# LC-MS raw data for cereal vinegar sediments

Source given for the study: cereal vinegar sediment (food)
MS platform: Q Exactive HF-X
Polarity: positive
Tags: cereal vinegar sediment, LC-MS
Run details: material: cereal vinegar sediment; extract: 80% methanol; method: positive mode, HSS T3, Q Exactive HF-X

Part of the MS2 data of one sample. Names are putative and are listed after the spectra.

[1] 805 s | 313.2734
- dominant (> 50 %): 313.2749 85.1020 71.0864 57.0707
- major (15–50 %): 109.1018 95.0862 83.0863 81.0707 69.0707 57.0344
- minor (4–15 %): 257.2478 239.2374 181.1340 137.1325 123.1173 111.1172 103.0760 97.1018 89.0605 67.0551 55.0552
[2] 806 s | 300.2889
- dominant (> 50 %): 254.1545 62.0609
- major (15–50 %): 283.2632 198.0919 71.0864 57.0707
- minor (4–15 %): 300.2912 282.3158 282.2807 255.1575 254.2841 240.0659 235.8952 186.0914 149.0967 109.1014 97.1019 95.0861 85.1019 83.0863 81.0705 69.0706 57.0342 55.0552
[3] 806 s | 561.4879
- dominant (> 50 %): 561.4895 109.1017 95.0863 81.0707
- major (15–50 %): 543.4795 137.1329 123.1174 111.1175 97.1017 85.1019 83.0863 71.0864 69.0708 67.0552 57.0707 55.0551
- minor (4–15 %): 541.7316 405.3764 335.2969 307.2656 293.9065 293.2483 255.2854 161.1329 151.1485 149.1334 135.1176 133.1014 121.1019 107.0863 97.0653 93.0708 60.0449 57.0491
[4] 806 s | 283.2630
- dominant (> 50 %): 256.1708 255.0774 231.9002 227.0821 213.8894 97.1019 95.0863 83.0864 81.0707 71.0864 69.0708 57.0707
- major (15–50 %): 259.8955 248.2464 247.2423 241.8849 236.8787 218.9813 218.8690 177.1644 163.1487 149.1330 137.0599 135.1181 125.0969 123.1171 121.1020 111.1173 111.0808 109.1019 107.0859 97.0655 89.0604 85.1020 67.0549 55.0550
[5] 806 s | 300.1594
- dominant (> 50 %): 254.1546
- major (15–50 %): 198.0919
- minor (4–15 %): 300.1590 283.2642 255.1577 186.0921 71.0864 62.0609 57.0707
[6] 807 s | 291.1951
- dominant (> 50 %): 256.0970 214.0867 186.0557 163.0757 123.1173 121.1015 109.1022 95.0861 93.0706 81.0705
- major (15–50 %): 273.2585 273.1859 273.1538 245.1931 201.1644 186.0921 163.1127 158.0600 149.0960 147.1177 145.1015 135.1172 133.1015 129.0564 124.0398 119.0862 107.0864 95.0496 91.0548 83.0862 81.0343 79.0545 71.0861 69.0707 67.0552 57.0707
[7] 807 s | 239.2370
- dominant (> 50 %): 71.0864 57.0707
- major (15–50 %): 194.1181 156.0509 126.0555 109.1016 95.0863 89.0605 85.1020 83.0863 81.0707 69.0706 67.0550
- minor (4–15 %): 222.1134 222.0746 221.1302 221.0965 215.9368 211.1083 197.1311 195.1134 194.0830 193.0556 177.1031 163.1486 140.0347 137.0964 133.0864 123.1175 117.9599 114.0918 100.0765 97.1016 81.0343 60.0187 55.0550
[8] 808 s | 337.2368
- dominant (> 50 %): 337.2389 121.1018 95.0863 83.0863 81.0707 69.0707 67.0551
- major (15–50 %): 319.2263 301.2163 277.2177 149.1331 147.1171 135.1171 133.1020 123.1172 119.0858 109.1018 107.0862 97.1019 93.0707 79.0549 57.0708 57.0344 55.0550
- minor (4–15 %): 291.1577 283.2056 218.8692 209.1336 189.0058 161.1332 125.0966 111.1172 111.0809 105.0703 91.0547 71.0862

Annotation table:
1 (313.2734): Composition C19H37O3+; not identified further. Likely class: Glycerolipids.
2 (300.2889): [M+H]+ of NAE 16:0, C18H37NO2 (rule-based lipid annotation).
3 (561.4879): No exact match. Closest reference: DG 34:1 ([M+H-H2O]+ 577.5190), shifted by -16.0313 (-CH4). Ion formula C36H65O4+. The formula is firmer than the structure.
4 (283.2630): Composition C18H35O2+; not identified further.
5 (300.1594): Composition C18H22NO3+; not identified further.
6 (291.1951): Composition C18H27O3+; not identified further.
7 (239.2370): Composition C16H31O+; not identified further. Likely class: Fatty Acyls.
8 (337.2368): Level 4: C20H33O4+.
